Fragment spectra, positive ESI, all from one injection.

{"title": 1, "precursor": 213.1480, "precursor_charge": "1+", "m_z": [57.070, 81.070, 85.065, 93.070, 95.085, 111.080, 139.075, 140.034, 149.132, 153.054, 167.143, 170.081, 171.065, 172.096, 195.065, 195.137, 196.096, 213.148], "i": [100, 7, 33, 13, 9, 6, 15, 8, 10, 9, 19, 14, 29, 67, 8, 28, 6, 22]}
Ion formula C12H21O3+; adduct and structure open. tR 5.0 min.
Peak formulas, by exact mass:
- 57.070: C4H9+ loss of C8H12O3
- 81.070: C6H9+ loss of C6H12O3
- 85.065: C5H9O+ loss of C7H12O2
- 93.070: C7H9+ loss of C5H12O3
- 95.085: C7H11+ loss of C5H10O3
- 111.080: C7H11O+ loss of C5H10O2
- 139.075: C8H11O2+ loss of C4H10O
- 149.132: C11H17+ loss of CH2O2 + H2O
- 167.143: C11H19O+ loss of CH2O2
- 195.137: C12H19O2+ loss of H2O
- 213.148: C12H21O3+ precursor

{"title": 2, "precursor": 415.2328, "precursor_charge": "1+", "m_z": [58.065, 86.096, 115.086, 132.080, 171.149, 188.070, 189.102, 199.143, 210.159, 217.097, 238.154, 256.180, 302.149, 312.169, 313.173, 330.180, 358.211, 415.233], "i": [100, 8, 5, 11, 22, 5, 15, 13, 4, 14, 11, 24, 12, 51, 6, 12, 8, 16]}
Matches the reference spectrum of Tentoxin. Formula C22H30N4O4, ion [M+H]+, structure CC(C)CC1NC(=O)C(C)N(C)C(=O)CNC(=O)C(=Cc2ccccc2)N(C)C1=O. A positional isomer or stereoisomer could give the same spectrum. tR 4.6 min.
Peak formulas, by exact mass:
- 58.065: C3H8N+
- 86.096: C5H12N+
- 115.086: C5H11N2O+
- 132.080: C9H10N+
- 171.149: C9H19N2O+
- 188.070: C11H10NO2+
- 189.102: C11H13N2O+
- 199.143: C10H19N2O2+
- 210.159: C11H20N3O+
- 217.097: C12H13N2O2+ loss of C10H18N2O2
- 238.154: C12H20N3O2+ loss of C10H11NO2
- 256.180: C16H22N3+ loss of C6H9NO4
- 302.149: C16H20N3O3+ loss of C6H11NO
- 312.169: C18H22N3O2+ loss of C4H9NO2
- 330.180: C18H24N3O3+ loss of C4H7NO
- 358.211: C20H28N3O3+ loss of C2H3NO
- 415.233: C22H31N4O4+ precursor

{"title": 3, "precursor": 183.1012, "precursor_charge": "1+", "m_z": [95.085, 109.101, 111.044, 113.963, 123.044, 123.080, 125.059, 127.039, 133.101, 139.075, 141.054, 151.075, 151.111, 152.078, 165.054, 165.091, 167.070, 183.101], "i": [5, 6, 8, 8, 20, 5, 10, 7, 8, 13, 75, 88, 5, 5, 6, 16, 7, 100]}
Ion formula C10H15O3+; adduct and structure open. tR 4.7 min.
Peak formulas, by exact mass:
- 95.085: C7H11+ loss of C3H4O3
- 109.101: C8H13+ loss of C2H2O3
- 111.044: C6H7O2+ loss of C4H8O
- 123.044: C7H7O2+ loss of C3H8O
- 123.080: C8H11O+ loss of C2H4O2
- 125.059: C7H9O2+ loss of C3H6O
- 127.039: C6H7O3+ loss of C4H8
- 139.075: C8H11O2+ loss of C2H4O
- 141.054: C7H9O3+ loss of C3H6
- 151.075: C9H11O2+ loss of CH4O
- 165.091: C10H13O2+ loss of H2O
- 167.070: C9H11O3+ loss of CH4
- 183.101: C10H15O3+ precursor

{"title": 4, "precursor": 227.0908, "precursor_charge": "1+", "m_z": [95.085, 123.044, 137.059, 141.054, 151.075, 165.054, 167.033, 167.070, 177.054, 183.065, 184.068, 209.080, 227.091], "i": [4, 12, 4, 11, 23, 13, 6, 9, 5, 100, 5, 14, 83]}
Ion C11H15O5+, likely [M+H]+ of C11H14O5; structure open. tR 4.9 min.
Peak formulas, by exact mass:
- 95.085: C7H11+ loss of C4H4O5
- 123.044: C7H7O2+ loss of C4H8O3
- 137.059: C8H9O2+ loss of C3H6O3
- 141.054: C7H9O3+ loss of C4H6O2
- 151.075: C9H11O2+ loss of C2H4O3
- 165.054: C9H9O3+ loss of C2H6O2
- 167.033: C8H7O4+ loss of C3H8O
- 167.070: C9H11O3+ loss of C2H4O2
- 177.054: C10H9O3+ loss of CH6O2
- 183.065: C9H11O4+ loss of C2H4O
- 209.080: C11H13O4+ loss of H2O
- 227.091: C11H15O5+ precursor
Candidates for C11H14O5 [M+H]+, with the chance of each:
- pyrenocine B, COc1cc(=O)oc(C)c1C(=O)CC(C)O, p=0.21
- Isochlamydosporol, COc1cc(=O)oc2c1C(O)OC(C)C2C, p=0.09
- none of these, p=0.70

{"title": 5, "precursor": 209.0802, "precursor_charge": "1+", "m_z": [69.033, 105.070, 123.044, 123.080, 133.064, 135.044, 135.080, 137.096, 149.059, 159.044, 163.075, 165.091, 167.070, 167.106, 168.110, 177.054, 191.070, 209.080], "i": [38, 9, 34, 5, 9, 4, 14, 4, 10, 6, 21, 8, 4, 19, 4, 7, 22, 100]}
Ion formula C11H13O4+; adduct and structure open. tR 4.8 min.
Peak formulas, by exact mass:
- 69.033: C4H5O+ loss of C7H8O3
- 105.070: C8H9+ loss of C3H4O4
- 123.044: C7H7O2+ loss of C4H6O2
- 123.080: C8H11O+ loss of C3H2O3
- 133.064: C9H9O+ loss of C2H4O3
- 135.044: C8H7O2+ loss of C3H6O2
- 135.080: C9H11O+ loss of C2H2O3
- 137.096: C9H13O+ loss of C2O3
- 149.059: C9H9O2+ loss of C2H4O2
- 159.044: C10H7O2+ loss of CH6O2
- 163.075: C10H11O2+ loss of CH2O2
- 165.091: C10H13O2+ loss of CO2
- 167.070: C9H11O3+ loss of C2H2O
- 177.054: C10H9O3+ loss of CH4O
- 191.070: C11H11O3+ loss of H2O
- 209.080: C11H13O4+ precursor

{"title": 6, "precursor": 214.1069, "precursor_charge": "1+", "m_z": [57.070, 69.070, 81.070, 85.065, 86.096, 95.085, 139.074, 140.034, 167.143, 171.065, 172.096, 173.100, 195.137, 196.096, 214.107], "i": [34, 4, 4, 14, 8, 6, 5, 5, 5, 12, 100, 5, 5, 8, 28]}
Ion formula C10H16NO4+; adduct and structure open. tR 4.8 min.
Peak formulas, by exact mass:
- 57.070: C4H9+ loss of C6H7NO4
- 69.070: C5H9+ loss of C5H7NO4
- 81.070: C6H9+ loss of C4H7NO4
- 85.065: C5H9O+ loss of C5H7NO3
- 86.096: C5H12N+ loss of C5H4O4
- 95.085: C7H11+ loss of C3H5NO4
- 139.074: C8H11O2+ loss of C2H5NO2
- 140.034: C6H6NO3+ loss of C4H10O
- 171.065: C8H11O4+ loss of C2H5N
- 172.096: C8H14NO3+ loss of C2H2O
- 196.096: C10H14NO3+ loss of H2O
- 214.107: C10H16NO4+ precursor

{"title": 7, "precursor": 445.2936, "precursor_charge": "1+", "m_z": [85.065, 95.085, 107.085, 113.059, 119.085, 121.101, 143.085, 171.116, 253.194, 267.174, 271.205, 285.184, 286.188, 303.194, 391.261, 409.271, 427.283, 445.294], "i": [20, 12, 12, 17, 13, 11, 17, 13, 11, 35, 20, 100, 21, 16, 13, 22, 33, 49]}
Ion formula C27H41O5+; adduct and structure open. tR 5.0 min.
Peak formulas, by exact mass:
- 85.065: C5H9O+
- 95.085: C7H11+
- 107.085: C8H11+
- 113.059: C6H9O2+
- 119.085: C9H11+
- 121.101: C9H13+
- 143.085: C11H11+
- 171.116: C13H15+
- 253.194: C19H25+ loss of C8H16O5
- 267.174: C19H23O+ loss of C8H18O4
- 271.205: C19H27O+ loss of C8H14O4
- 285.184: C19H25O2+ loss of C8H16O3
- 303.194: C19H27O3+ loss of C8H14O2
- 391.261: C27H35O2+ loss of 3 H2O
- 427.283: C27H39O4+ loss of H2O
- 445.294: C27H41O5+ precursor

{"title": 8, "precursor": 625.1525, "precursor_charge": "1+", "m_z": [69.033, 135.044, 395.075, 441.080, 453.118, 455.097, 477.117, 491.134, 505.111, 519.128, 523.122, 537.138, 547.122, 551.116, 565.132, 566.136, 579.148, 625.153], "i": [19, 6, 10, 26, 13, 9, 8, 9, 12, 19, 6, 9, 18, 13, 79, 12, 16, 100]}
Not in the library, but it fragments like Blennolide H (COC(=O)C1(C2OC(=O)CC2C)CC(=O)c2c(ccc(-c3ccc4c(c3O)C(=O)CC(C(=O)OC)(C3OC(=O)CC3C)O4)c2O)O1) offset by -14.0157 = -CH2. Formula C31H28O14, [M+H]+. The link is tentative. tR 5.0 min.
Peak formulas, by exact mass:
- 395.075: C21H15O8+
- 441.080: C22H17O10+ loss of C9H12O4
- 453.118: C24H21O9+ loss of C7H8O5
- 455.097: C23H19O10+ loss of C8H10O4
- 477.117: C26H21O9+ loss of C5H8O5
- 505.111: C27H21O10+ loss of C4H8O4
- 519.128: C28H23O10+ loss of C3H6O4
- 523.122: C27H23O11+ loss of C4H6O3
- 537.138: C28H25O11+ loss of C3H4O3
- 547.122: C29H23O11+ loss of C2H6O3
- 551.116: C28H23O12+ loss of C3H6O2
- 565.132: C29H25O12+ loss of C2H4O2
- 579.148: C30H27O12+ loss of CH2O2
- 625.153: C31H29O14+ precursor

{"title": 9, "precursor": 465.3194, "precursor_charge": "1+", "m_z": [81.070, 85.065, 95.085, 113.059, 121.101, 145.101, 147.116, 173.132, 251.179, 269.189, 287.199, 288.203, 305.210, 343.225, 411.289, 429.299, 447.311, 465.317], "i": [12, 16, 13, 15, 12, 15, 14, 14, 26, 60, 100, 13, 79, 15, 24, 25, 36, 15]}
Ion C27H45O6+, likely [M+H]+ of C27H44O6; structure open. tR 5.0 min.
Peak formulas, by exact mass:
- 81.070: C6H9+
- 85.065: C5H9O+
- 95.085: C7H11+
- 113.059: C6H9O2+
- 121.101: C9H13+
- 145.101: C11H13+
- 147.116: C11H15+
- 173.132: C13H17+
- 251.179: C19H23+
- 287.199: C19H27O2+ loss of C8H18O4
- 305.210: C19H29O3+ loss of C8H16O3
- 411.289: C27H39O3+ loss of 3 H2O
- 429.299: C27H41O4+ loss of 2 H2O
- 465.317: C27H45O6+ precursor

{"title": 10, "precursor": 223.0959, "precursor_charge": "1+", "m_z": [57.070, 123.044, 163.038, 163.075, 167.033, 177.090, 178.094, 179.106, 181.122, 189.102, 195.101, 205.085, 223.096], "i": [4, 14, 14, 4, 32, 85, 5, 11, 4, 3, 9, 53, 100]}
Ion C12H15O4+, likely [M+H]+ of C12H14O4; structure open. tR 4.9 min.
Peak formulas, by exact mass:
- 57.070: C4H9+ loss of C8H6O4
- 123.044: C7H7O2+ loss of C5H8O2
- 163.038: C9H7O3+ loss of C3H8O
- 163.075: C10H11O2+ loss of C2H4O2
- 167.033: C8H7O4+ loss of C4H8
- 177.090: C11H13O2+ loss of CH2O2
- 179.106: C11H15O2+ loss of CO2
- 195.101: C11H15O3+ loss of CO
- 205.085: C12H13O3+ loss of H2O
- 223.096: C12H15O4+ precursor
Candidates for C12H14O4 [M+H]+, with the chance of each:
- 3-butyl-6,7-dihydroxy-3H-2-benzofuran-1-one, CCCCC1OC(=O)c2c1ccc(O)c2O, p=0.07
- 3-butyl-4,7-dihydroxy-3H-2-benzofuran-1-one, CCCCC1OC(=O)c2c(O)ccc(O)c21, p=0.05
- 6,8-dihydroxy-3-propyl-3,4-dihydroisochromen-1-one, CCCC1Cc2cc(O)cc(O)c2C(=O)O1 (in silico), p=0.04
- none of these, p=0.84

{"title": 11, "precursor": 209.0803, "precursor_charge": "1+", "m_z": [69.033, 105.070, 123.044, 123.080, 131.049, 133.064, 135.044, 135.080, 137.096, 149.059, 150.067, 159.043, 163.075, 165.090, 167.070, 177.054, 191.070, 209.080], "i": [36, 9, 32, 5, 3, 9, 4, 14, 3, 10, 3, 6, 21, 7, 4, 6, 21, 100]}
Ion formula C11H13O4+; adduct and structure open. tR 4.5 min.
Peak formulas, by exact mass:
- 69.033: C4H5O+ loss of C7H8O3
- 105.070: C8H9+ loss of C3H4O4
- 123.044: C7H7O2+ loss of C4H6O2
- 123.080: C8H11O+ loss of C3H2O3
- 131.049: C9H7O+ loss of C2H6O3
- 133.064: C9H9O+ loss of C2H4O3
- 135.044: C8H7O2+ loss of C3H6O2
- 135.080: C9H11O+ loss of C2H2O3
- 137.096: C9H13O+ loss of C2O3
- 149.059: C9H9O2+ loss of C2H4O2
- 159.043: C10H7O2+ loss of CH6O2
- 163.075: C10H11O2+ loss of CH2O2
- 165.090: C10H13O2+ loss of CO2
- 167.070: C9H11O3+ loss of C2H2O
- 177.054: C10H9O3+ loss of CH4O
- 191.070: C11H11O3+ loss of H2O
- 209.080: C11H13O4+ precursor

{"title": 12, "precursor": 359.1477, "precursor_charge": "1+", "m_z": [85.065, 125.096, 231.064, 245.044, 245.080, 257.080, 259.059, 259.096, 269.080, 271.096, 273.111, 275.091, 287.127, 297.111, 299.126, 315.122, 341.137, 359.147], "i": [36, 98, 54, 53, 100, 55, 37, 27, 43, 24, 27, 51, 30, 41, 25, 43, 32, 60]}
Ion formula C20H23O6+; adduct and structure open. tR 5.0 min.
Peak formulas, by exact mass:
- 85.065: C5H9O+
- 125.096: C8H13O+
- 231.064: C13H11O4+ loss of C7H12O2
- 245.044: C13H9O5+ loss of C7H14O
- 245.080: C14H13O4+ loss of C6H10O2
- 257.080: C15H13O4+ loss of C5H10O2
- 259.059: C14H11O5+ loss of C6H12O
- 259.096: C15H15O4+ loss of C5H8O2
- 269.080: C16H13O4+ loss of C4H10O2
- 271.096: C16H15O4+ loss of C4H8O2
- 273.111: C16H17O4+ loss of C4H6O2
- 275.091: C15H15O5+ loss of C5H8O
- 287.127: C17H19O4+ loss of C3H4O2
- 297.111: C18H17O4+ loss of C2H6O2
- 299.126: C18H19O4+ loss of C2H4O2
- 315.122: C18H19O5+ loss of C2H4O
- 341.137: C20H21O5+ loss of H2O
- 359.147: C20H23O6+ precursor

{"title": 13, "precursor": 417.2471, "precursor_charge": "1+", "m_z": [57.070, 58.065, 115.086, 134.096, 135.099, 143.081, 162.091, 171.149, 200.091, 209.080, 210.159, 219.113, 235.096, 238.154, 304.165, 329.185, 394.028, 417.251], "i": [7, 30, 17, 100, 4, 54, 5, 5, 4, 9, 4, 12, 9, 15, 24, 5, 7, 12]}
Ion C22H33N4O4+, likely [M+H]+ of C22H32N4O4; structure open. Likely class: Carboxylic acids and derivatives. tR 4.8 min.
Peak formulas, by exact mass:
- 57.070: C4H9+
- 58.065: C3H8N+
- 115.086: C5H11N2O+
- 134.096: C9H12N+
- 143.081: C6H11N2O2+
- 162.091: C10H12NO+
- 171.149: C9H19N2O+
- 200.091: C9H14NO4+
- 209.080: C11H13O4+
- 210.159: C11H20N3O+
- 219.113: C12H15N2O2+ loss of C10H18N2O2
- 235.096: C13H15O4+ loss of C9H18N4
- 238.154: C12H20N3O2+ loss of C10H13NO2
- 304.165: C16H22N3O3+ loss of C6H11NO
- 329.185: C19H25N2O3+ loss of C3H8N2O
- 417.251: C22H33N4O4+ precursor
Candidates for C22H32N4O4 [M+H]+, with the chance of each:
- CC(C)CC1N=C(O)C(C)N(C)C(=O)CN=C(O)C(Cc2ccccc2)N(C)C1=O, p=0.14
- CC(C)CC1NC(=O)C(Cc2ccccc2)N(C)C(=O)CNC(=O)C(C)N(C)C1=O (in silico), p=0.03
- none of these, p=0.83

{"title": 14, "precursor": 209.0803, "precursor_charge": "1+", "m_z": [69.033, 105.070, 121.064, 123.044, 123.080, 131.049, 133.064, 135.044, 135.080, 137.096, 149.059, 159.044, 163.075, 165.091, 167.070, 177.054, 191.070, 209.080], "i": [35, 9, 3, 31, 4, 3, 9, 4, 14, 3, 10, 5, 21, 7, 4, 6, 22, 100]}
Ion formula C11H13O4+; adduct and structure open. tR 5.0 min.
Peak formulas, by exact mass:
- 69.033: C4H5O+ loss of C7H8O3
- 105.070: C8H9+ loss of C3H4O4
- 121.064: C8H9O+ loss of C3H4O3
- 123.044: C7H7O2+ loss of C4H6O2
- 123.080: C8H11O+ loss of C3H2O3
- 131.049: C9H7O+ loss of C2H6O3
- 133.064: C9H9O+ loss of C2H4O3
- 135.044: C8H7O2+ loss of C3H6O2
- 135.080: C9H11O+ loss of C2H2O3
- 137.096: C9H13O+ loss of C2O3
- 149.059: C9H9O2+ loss of C2H4O2
- 159.044: C10H7O2+ loss of CH6O2
- 163.075: C10H11O2+ loss of CH2O2
- 165.091: C10H13O2+ loss of CO2
- 167.070: C9H11O3+ loss of C2H2O
- 177.054: C10H9O3+ loss of CH4O
- 191.070: C11H11O3+ loss of H2O
- 209.080: C11H13O4+ precursor

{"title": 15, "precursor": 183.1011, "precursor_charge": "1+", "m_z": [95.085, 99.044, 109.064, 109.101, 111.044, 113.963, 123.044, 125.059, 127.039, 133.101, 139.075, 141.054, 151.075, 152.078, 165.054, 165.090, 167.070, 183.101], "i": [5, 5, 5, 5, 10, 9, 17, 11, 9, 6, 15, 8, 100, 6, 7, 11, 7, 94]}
Ion formula C10H15O3+; adduct and structure open. tR 4.5 min.
Peak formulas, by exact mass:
- 95.085: C7H11+ loss of C3H4O3
- 99.044: C5H7O2+ loss of C5H8O
- 109.064: C7H9O+ loss of C3H6O2
- 109.101: C8H13+ loss of C2H2O3
- 111.044: C6H7O2+ loss of C4H8O
- 123.044: C7H7O2+ loss of C3H8O
- 125.059: C7H9O2+ loss of C3H6O
- 127.039: C6H7O3+ loss of C4H8
- 139.075: C8H11O2+ loss of C2H4O
- 141.054: C7H9O3+ loss of C3H6
- 151.075: C9H11O2+ loss of CH4O
- 165.090: C10H13O2+ loss of H2O
- 167.070: C9H11O3+ loss of CH4
- 183.101: C10H15O3+ precursor

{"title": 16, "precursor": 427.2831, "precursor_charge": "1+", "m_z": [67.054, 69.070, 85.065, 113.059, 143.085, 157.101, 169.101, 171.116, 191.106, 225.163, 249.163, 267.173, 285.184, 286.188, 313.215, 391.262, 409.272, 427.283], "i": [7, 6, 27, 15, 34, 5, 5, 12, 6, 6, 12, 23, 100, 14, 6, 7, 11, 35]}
Ion formula C27H39O4+; adduct and structure open. Possibly formed in the source. tR 5.0 min.
Peak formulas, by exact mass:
- 67.054: C5H7+
- 69.070: C5H9+
- 85.065: C5H9O+
- 113.059: C6H9O2+
- 143.085: C11H11+
- 157.101: C12H13+
- 169.101: C13H13+
- 171.116: C13H15+
- 191.106: C12H15O2+
- 225.163: C17H21+
- 249.163: C19H21+ loss of C8H18O4
- 267.173: C19H23O+ loss of C8H16O3
- 285.184: C19H25O2+ loss of C8H14O2
- 313.215: C21H29O2+ loss of C6H10O2
- 391.262: C27H35O2+ loss of 2 H2O
- 409.272: C27H37O3+ loss of H2O
- 427.283: C27H39O4+ precursor

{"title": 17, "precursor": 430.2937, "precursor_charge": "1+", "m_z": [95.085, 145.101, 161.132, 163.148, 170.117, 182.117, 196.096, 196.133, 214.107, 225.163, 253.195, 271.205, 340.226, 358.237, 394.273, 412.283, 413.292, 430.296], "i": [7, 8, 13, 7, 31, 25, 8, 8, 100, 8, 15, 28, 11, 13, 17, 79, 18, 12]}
[M+H]+ of C26H39NO4; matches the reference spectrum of n1(C)c(O)c(C(=O)C2C3C(C)CC(C)CC3C=CC2C2(C)OC2C)c(O)c1C(C)CC. tR 4.6 min.
Peak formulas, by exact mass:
- 95.085: C7H11+
- 145.101: C11H13+
- 161.132: C12H17+
- 163.148: C12H19+
- 170.117: C9H16NO2+ (*c1c(O)c(C(C)CC)n(C)c1O)
- 182.117: C10H16NO2+
- 196.096: C10H14NO3+ (*C(=O)c1c(O)c(C(C)CC)n(C)c1O)
- 196.133: C11H18NO2+
- 214.107: C10H16NO4+
- 225.163: C17H21+
- 340.226: C22H30NO2+ loss of C4H10O2
- 358.237: C22H32NO3+ (*C1C=CC2CC(C)CC(C)C2C1C(=O)c1c(O)c(C(C)CC)n(C)c1O)
- 394.273: C26H36NO2+ loss of 2 H2O
- 412.283: C26H38NO3+ loss of H2O
- 430.296: C26H40NO4+ precursor

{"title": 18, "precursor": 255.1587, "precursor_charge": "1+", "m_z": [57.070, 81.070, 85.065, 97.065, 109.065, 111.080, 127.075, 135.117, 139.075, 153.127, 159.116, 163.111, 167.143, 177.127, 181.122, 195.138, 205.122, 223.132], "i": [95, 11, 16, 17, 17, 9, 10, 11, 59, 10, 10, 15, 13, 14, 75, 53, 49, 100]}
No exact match. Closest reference: Methyl jasmonate, CCC=CCC1C(=O)CCC1CC(=O)OC ([M+H]+ 225.1485), shifted by +30.0106 (+CH2O). So [M+H]+ of C14H22O4. The link is tentative. tR 4.9 min.
Peak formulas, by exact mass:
- 57.070: C4H9+ loss of C10H14O4
- 81.070: C6H9+ loss of C8H14O4
- 85.065: C5H9O+ loss of C9H14O3
- 97.065: C6H9O+ loss of C8H14O3
- 109.065: C7H9O+ loss of C7H14O3
- 111.080: C7H11O+ loss of C7H12O3
- 127.075: C7H11O2+ loss of C7H12O2
- 139.075: C8H11O2+ loss of C6H12O2
- 153.127: C10H17O+ loss of C4H6O3
- 163.111: C11H15O+ loss of C3H8O3
- 177.127: C12H17O+ loss of C2H6O3
- 181.122: C11H17O2+ loss of C3H6O2
- 195.138: C12H19O2+ loss of C2H4O2
- 205.122: C13H17O2+ loss of CH6O2
- 223.132: C13H19O3+ loss of CH4O

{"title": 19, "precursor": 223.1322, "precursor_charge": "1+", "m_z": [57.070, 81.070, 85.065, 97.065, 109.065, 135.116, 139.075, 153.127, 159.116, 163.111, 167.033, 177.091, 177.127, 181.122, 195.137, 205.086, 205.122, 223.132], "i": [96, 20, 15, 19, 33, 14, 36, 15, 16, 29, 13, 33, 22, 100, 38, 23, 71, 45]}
Ion formula C13H19O3+; adduct and structure open. tR 5.0 min.
Peak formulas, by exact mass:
- 57.070: C4H9+ loss of C9H10O3
- 81.070: C6H9+ loss of C7H10O3
- 85.065: C5H9O+ loss of C8H10O2
- 97.065: C6H9O+ loss of C7H10O2
- 109.065: C7H9O+ loss of C6H10O2
- 135.116: C10H15+ loss of C3H4O3
- 139.075: C8H11O2+ loss of C5H8O
- 153.127: C10H17O+ loss of C3H2O2
- 159.116: C12H15+ loss of CH2O2 + H2O
- 163.111: C11H15O+ loss of C2H4O2
- 177.091: C11H13O2+ loss of C2H6O
- 177.127: C12H17O+ loss of CH2O2
- 181.122: C11H17O2+ loss of C2H2O
- 195.137: C12H19O2+ loss of CO
- 205.122: C13H17O2+ loss of H2O
- 223.132: C13H19O3+ precursor

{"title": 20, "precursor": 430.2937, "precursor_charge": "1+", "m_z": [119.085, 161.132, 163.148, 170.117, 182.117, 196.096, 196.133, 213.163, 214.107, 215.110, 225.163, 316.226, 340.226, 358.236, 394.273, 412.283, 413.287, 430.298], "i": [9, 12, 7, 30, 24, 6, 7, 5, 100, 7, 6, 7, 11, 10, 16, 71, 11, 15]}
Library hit: O=C(c1c(O)c(C(C)CC)n(C)c1O)C1C2C(C)CC(C)CC2C=CC1C1(C)OC1C; C26H39NO4; [M+H]+. A positional isomer or stereoisomer could give the same spectrum. tR 4.8 min.
Peak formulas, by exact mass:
- 119.085: C9H11+
- 161.132: C12H17+
- 163.148: C12H19+
- 170.117: C9H16NO2+ (*c1c(O)c(C(C)CC)n(C)c1O)
- 182.117: C10H16NO2+
- 196.096: C10H14NO3+ (*C(=O)c1c(O)c(C(C)CC)n(C)c1O)
- 196.133: C11H18NO2+
- 213.163: C16H21+
- 214.107: C10H16NO4+
- 225.163: C17H21+
- 316.226: C20H30NO2+ loss of C6H10O2
- 340.226: C22H30NO2+ loss of C4H10O2
- 358.236: C22H32NO3+ (*C1C=CC2CC(C)CC(C)C2C1C(=O)c1c(O)c(C(C)CC)n(C)c1O)
- 394.273: C26H36NO2+ loss of 2 H2O
- 412.283: C26H38NO3+ loss of H2O
- 430.298: C26H40NO4+ precursor

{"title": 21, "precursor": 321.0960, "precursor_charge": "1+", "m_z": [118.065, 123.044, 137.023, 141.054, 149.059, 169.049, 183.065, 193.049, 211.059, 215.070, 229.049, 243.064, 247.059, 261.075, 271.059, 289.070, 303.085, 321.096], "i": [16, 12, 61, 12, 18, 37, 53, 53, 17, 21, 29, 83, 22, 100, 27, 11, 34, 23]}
Ion C16H17O7+, likely [M+H]+ of C16H16O7; structure open. tR 4.7 min.
Peak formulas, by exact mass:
- 123.044: C7H7O2+ loss of C9H10O5
- 137.023: C7H5O3+ loss of C9H12O4
- 141.054: C7H9O3+ loss of C9H8O4
- 149.059: C9H9O2+ loss of C7H8O5
- 169.049: C8H9O4+ loss of C8H8O3
- 183.065: C9H11O4+ loss of C7H6O3
- 193.049: C10H9O4+ loss of C6H8O3
- 211.059: C10H11O5+ loss of C6H6O2
- 215.070: C13H11O3+ loss of C3H6O4
- 229.049: C13H9O4+ loss of C3H8O3
- 243.064: C14H11O4+ loss of C2H6O3
- 247.059: C13H11O5+ loss of C3H6O2
- 261.075: C14H13O5+ loss of C2H4O2
- 271.059: C15H11O5+ loss of CH6O2
- 289.070: C15H13O6+ loss of CH4O
- 303.085: C16H15O6+ loss of H2O
- 321.096: C16H17O7+ precursor
Candidates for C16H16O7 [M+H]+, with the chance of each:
- Blennolide B, COC(=O)C12Oc3cccc(O)c3C(O)=C1C(=O)CC(C)C2O, p=0.09
- 11-Deoxyblennolide D, COC(=O)C1(C2OC(=O)CC2C)CC(=O)c2c(O)cccc2O1, p=0.04
- none of these, p=0.87

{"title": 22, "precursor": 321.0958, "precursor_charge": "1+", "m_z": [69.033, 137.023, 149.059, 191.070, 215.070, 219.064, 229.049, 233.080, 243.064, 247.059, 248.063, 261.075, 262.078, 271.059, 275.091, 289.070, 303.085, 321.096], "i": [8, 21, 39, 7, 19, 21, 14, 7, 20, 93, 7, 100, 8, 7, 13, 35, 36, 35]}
Ion formula C16H17O7+; adduct and structure open. Likely class: Benzopyrans. tR 4.9 min.
Peak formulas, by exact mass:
- 69.033: C4H5O+
- 137.023: C7H5O3+ loss of C9H12O4
- 149.059: C9H9O2+ loss of C7H8O5
- 191.070: C11H11O3+ loss of C5H6O4
- 215.070: C13H11O3+ loss of C3H6O4
- 219.064: C12H11O4+ loss of C4H6O3
- 229.049: C13H9O4+ loss of C3H8O3
- 233.080: C13H13O4+ loss of C3H4O3
- 243.064: C14H11O4+ loss of C2H6O3
- 247.059: C13H11O5+ loss of C3H6O2
- 261.075: C14H13O5+ loss of C2H4O2
- 271.059: C15H11O5+ loss of CH6O2
- 275.091: C15H15O5+ loss of CH2O2
- 289.070: C15H13O6+ loss of CH4O
- 303.085: C16H15O6+ loss of H2O
- 321.096: C16H17O7+ precursor

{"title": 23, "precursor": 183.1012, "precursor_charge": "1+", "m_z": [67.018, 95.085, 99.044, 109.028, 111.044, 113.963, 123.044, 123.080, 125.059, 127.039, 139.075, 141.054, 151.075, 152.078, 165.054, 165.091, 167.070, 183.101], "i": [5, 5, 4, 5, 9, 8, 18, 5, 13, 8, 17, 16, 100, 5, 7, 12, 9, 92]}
Ion formula C10H15O3+; adduct and structure open. tR 4.9 min.
Peak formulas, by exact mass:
- 67.018: C4H3O+ loss of C6H12O2
- 95.085: C7H11+ loss of C3H4O3
- 99.044: C5H7O2+ loss of C5H8O
- 109.028: C6H5O2+ loss of C4H10O
- 111.044: C6H7O2+ loss of C4H8O
- 123.044: C7H7O2+ loss of C3H8O
- 123.080: C8H11O+ loss of C2H4O2
- 125.059: C7H9O2+ loss of C3H6O
- 127.039: C6H7O3+ loss of C4H8
- 139.075: C8H11O2+ loss of C2H4O
- 141.054: C7H9O3+ loss of C3H6
- 151.075: C9H11O2+ loss of CH4O
- 165.091: C10H13O2+ loss of H2O
- 167.070: C9H11O3+ loss of CH4
- 183.101: C10H15O3+ precursor

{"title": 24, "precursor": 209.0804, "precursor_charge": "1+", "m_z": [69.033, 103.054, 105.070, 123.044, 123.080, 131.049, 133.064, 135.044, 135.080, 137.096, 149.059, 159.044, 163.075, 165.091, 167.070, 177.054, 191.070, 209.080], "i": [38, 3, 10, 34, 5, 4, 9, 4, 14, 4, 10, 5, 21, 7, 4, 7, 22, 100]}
Ion formula C11H13O4+; adduct and structure open. tR 4.6 min.
Peak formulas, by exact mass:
- 69.033: C4H5O+ loss of C7H8O3
- 103.054: C8H7+ loss of C3H6O4
- 105.070: C8H9+ loss of C3H4O4
- 123.044: C7H7O2+ loss of C4H6O2
- 123.080: C8H11O+ loss of C3H2O3
- 131.049: C9H7O+ loss of C2H6O3
- 133.064: C9H9O+ loss of C2H4O3
- 135.044: C8H7O2+ loss of C3H6O2
- 135.080: C9H11O+ loss of C2H2O3
- 137.096: C9H13O+ loss of C2O3
- 149.059: C9H9O2+ loss of C2H4O2
- 159.044: C10H7O2+ loss of CH6O2
- 163.075: C10H11O2+ loss of CH2O2
- 165.091: C10H13O2+ loss of CO2
- 167.070: C9H11O3+ loss of C2H2O
- 177.054: C10H9O3+ loss of CH4O
- 191.070: C11H11O3+ loss of H2O
- 209.080: C11H13O4+ precursor

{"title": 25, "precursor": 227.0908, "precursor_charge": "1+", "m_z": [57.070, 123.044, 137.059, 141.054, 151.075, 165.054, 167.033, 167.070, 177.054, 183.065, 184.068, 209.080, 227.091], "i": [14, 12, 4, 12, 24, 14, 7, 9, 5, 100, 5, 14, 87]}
Ion C11H15O5+, likely [M+H]+ of C11H14O5; structure open. tR 5.1 min.
Peak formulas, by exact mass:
- 57.070: C4H9+ loss of C7H6O5
- 123.044: C7H7O2+ loss of C4H8O3
- 137.059: C8H9O2+ loss of C3H6O3
- 141.054: C7H9O3+ loss of C4H6O2
- 151.075: C9H11O2+ loss of C2H4O3
- 165.054: C9H9O3+ loss of C2H6O2
- 167.033: C8H7O4+ loss of C3H8O
- 167.070: C9H11O3+ loss of C2H4O2
- 177.054: C10H9O3+ loss of CH6O2
- 183.065: C9H11O4+ loss of C2H4O
- 209.080: C11H13O4+ loss of H2O
- 227.091: C11H15O5+ precursor
Candidates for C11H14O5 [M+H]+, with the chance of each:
- pyrenocine B, COc1cc(=O)oc(C)c1C(=O)CC(C)O, p=0.21
- Isochlamydosporol, COc1cc(=O)oc2c1C(O)OC(C)C2C, p=0.09
- none of these, p=0.70

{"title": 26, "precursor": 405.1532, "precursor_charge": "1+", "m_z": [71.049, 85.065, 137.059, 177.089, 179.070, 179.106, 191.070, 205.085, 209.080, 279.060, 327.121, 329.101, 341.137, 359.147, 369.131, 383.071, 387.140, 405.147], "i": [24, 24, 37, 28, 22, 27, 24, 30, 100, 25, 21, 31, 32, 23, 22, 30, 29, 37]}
Ion C21H25O8+, likely [M+H]+ of C21H24O8; structure open. tR 4.8 min.
Peak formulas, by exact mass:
- 71.049: C4H7O+
- 85.065: C5H9O+
- 137.059: C8H9O2+
- 179.070: C10H11O3+
- 179.106: C11H15O2+
- 191.070: C11H11O3+
- 205.085: C12H13O3+
- 209.080: C11H13O4+ loss of C10H12O4
- 327.121: C19H19O5+ loss of C2H6O3
- 329.101: C18H17O6+ loss of C3H8O2
- 341.137: C20H21O5+ loss of CH2O2 + H2O
- 359.147: C20H23O6+ loss of CH2O2
- 369.131: C21H21O6+ loss of 2 H2O
Candidates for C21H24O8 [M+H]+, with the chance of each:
- Albaspidin AA, CC(=O)C1=C(O)C(CC2=C(O)C(C)(C)C(=O)C(C(C)=O)=C2O)=C(O)C(C)(C)C1=O, p=0.06
- CCCC(=O)C1=C(O)CC(O)=C(CC2=C(O)C(C)(C)C(O)=C(C(C)=O)C2=O)C1=O, p=0.04
- COc1c(C)c(O)c(CC2=C(O)C(C)(C)C(=O)C(C(C)=O)=C2O)c(O)c1C(C)=O, p=0.03
- Mallotophenone, COc1c(C)c(O)c(C(C)=O)c(O)c1Cc1c(O)c(C(C)=O)c(O)c(C)c1OC, p=0.03
- none of these, p=0.84

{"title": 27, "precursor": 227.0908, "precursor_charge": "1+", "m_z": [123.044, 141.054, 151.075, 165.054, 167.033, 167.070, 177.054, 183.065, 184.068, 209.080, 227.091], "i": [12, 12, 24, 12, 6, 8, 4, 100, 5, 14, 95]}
Ion C11H15O5+, likely [M+H]+ of C11H14O5; structure open. tR 4.7 min.
Peak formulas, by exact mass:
- 123.044: C7H7O2+ loss of C4H8O3
- 141.054: C7H9O3+ loss of C4H6O2
- 151.075: C9H11O2+ loss of C2H4O3
- 165.054: C9H9O3+ loss of C2H6O2
- 167.033: C8H7O4+ loss of C3H8O
- 167.070: C9H11O3+ loss of C2H4O2
- 177.054: C10H9O3+ loss of CH6O2
- 183.065: C9H11O4+ loss of C2H4O
- 209.080: C11H13O4+ loss of H2O
- 227.091: C11H15O5+ precursor
Candidates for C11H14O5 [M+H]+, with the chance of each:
- pyrenocine B, COc1cc(=O)oc(C)c1C(=O)CC(C)O, p=0.21
- Isochlamydosporol, COc1cc(=O)oc2c1C(O)OC(C)C2C, p=0.09
- none of these, p=0.70

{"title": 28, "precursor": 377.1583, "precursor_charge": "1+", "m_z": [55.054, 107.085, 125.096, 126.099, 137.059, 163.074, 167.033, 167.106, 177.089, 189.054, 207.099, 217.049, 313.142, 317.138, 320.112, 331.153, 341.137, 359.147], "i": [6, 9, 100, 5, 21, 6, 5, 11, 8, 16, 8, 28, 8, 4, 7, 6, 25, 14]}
Ion formula C20H25O7+; adduct and structure open. tR 4.9 min.
Peak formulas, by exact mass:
- 55.054: C4H7+
- 107.085: C8H11+
- 125.096: C8H13O+
- 137.059: C8H9O2+
- 163.074: C10H11O2+
- 167.033: C8H7O4+
- 167.106: C10H15O2+
- 189.054: C11H9O3+ loss of C9H16O4
- 217.049: C12H9O4+ loss of C8H16O3
- 313.142: C19H21O4+ loss of CH2O2 + H2O
- 317.138: C18H21O5+ loss of C2H4O2
- 331.153: C19H23O5+ loss of CH2O2
- 341.137: C20H21O5+ loss of 2 H2O
- 359.147: C20H23O6+ loss of H2O

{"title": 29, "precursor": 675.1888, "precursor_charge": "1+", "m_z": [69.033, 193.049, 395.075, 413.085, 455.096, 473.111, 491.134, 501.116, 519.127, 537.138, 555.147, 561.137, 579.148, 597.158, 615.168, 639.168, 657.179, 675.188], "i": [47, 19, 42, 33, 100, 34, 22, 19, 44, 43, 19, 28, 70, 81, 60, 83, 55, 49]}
Ion C32H35O16+, likely [M+H]+ of C32H34O16; structure open. tR 4.6 min.
Peak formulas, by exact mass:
- 69.033: C4H5O+
- 193.049: C10H9O4+
- 395.075: C21H15O8+
- 413.085: C21H17O9+
- 455.096: C23H19O10+
- 473.111: C16H25O16+
- 491.134: C27H23O9+ loss of C5H12O7
- 537.138: C28H25O11+ loss of C4H10O5
- 555.147: C28H27O12+ loss of C4H8O4
- 561.137: C30H25O11+ loss of C2H10O5
- 579.148: C30H27O12+ loss of C2H8O4
- 597.158: C30H29O13+ loss of C2H6O3
- 615.168: C30H31O14+ loss of C2H4O2
- 639.168: C32H31O14+ loss of 2 H2O
- 657.179: C32H33O15+ loss of H2O
- 675.188: C32H35O16+ precursor
Candidates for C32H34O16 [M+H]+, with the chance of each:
- COC(=O)C1(C(O)C(C)CC(=O)O)CC(=O)c2c(ccc(-c3ccc(O)c4c3OC(C(=O)OC)(C(O)C(C)CC(=O)O)CC4=O)c2O)O1, p=0.12
- COC(=O)C1(C(O)C(C)CC(=O)O)CC(=O)c2c(ccc(-c3ccc4c(c3O)C(=O)CC(C(=O)OC)(C(O)C(C)CC(=O)O)O4)c2O)O1, p=0.09
- COC(=O)C12Oc3ccc(-c4ccc5c(c4O)C(=O)C4(O)C(O)CC(C)C(O)C4(C(=O)OC)O5)c(O)c3C(=O)C1(O)C(O)CC(C)C2O, p=0.06
- none of these, p=0.73

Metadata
Source: Alternaria
Mass spectrometer: Q Exactive
Study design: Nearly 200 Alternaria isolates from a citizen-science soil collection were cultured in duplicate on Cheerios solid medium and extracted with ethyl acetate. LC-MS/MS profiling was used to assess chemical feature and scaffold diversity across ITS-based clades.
Extract: ethyl acetate
Material: fungal culture extract
Method: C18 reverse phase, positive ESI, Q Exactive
Time: 3 weeks
Dataset: Chemical and Genetic Fungal Diversity
Tags: LCMS, ALTERNARIA
MassIVE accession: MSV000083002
